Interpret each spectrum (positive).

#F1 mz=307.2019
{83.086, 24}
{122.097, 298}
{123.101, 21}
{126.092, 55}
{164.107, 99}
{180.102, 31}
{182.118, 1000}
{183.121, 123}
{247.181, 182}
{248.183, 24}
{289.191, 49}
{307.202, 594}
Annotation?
Best ion formula, uncertain: C17H27N2O3+. It comes off at 3.9 min.
Peak assignments: m/z 307.202 precursor; m/z 289.191 C17H25N2O2+ loss of H2O; m/z 247.181 C15H23N2O+ loss of C2H4O2; m/z 182.118 C10H16NO2+; m/z 164.107 C10H14NO+; m/z 126.092 C7H12NO+; m/z 122.097 C8H12N+

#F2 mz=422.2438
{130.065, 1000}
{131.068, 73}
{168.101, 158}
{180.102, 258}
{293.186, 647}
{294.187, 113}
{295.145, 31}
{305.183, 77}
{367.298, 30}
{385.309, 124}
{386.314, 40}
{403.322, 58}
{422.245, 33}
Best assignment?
C25H32N3O3+; most likely C25H31N3O3 as [M+H]+. No structure assigned. It comes off at 4.6 min.
Peak assignments: m/z 422.245 precursor; m/z 293.186 C16H25N2O3+; m/z 180.102 C10H14NO2+; m/z 130.065 C9H8N+

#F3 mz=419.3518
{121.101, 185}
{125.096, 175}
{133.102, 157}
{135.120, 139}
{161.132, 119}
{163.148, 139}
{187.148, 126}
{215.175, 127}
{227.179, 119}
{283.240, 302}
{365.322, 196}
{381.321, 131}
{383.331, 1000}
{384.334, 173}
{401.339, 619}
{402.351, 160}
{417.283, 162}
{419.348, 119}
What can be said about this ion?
The ion is C27H47O3+. It comes off at 5.3 min.
Peak assignments: m/z 419.348 precursor; m/z 402.351 C27H46O2+•; m/z 383.331 C27H43O+ loss of 2 H2O; m/z 365.322 C27H41+ loss of 3 H2O; m/z 187.148 C14H19+; m/z 163.148 C12H19+; m/z 161.132 C12H17+; m/z 133.102 C10H13+; m/z 125.096 C8H13O+; m/z 121.101 C9H13+

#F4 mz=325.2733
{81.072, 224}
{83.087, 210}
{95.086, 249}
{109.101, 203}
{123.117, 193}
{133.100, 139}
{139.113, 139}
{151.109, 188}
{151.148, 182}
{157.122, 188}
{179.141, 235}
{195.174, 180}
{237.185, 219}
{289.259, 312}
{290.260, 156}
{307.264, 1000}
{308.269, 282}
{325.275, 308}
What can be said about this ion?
The ion is C20H37O3+. It comes off at 6.1 min.
Peak assignments: m/z 325.275 precursor; m/z 307.264 C20H35O2+ loss of H2O; m/z 290.260 C20H34O+•; m/z 237.185 C15H25O2+ loss of C5H12O; m/z 195.174 C13H23O+; m/z 157.122 C9H17O2+; m/z 151.148 C11H19+; m/z 139.113 C9H15O+; m/z 123.117 C9H15+; m/z 109.101 C8H13+; m/z 95.086 C7H11+

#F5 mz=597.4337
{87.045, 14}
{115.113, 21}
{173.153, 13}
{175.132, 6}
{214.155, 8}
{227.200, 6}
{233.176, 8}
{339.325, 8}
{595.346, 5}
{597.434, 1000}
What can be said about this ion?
The ion is C32H62NaO8+. This ion alone may not settle the call. It comes off at 8.8 min.
Peak assignments: m/z 597.434 precursor; m/z 233.176 C12H25O4+; m/z 227.200 C14H27O2+; m/z 173.153 C10H21O2+; m/z 115.113 C7H15O+; m/z 87.045 C4H7O2+

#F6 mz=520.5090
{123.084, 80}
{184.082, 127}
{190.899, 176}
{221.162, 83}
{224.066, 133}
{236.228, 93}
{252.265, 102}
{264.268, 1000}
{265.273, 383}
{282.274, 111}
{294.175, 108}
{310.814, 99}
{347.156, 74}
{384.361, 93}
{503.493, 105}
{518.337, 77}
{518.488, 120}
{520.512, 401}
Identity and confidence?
Cer 18:1;O2/16:0, C34H67NO3, [M+H-H2O]+; ceramide by its class-specific fragments. Double-bond positions are not determined. It comes off at 9.0 min.
Peak assignments: m/z 520.512 precursor; m/z 264.268 C18H34N+

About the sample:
Species: Homo sapiens
Mass spectrometer: maXis
Study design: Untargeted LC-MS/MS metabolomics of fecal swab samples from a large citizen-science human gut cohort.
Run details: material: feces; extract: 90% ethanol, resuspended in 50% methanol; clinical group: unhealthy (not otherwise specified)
Title: AmericanGut3K dataset
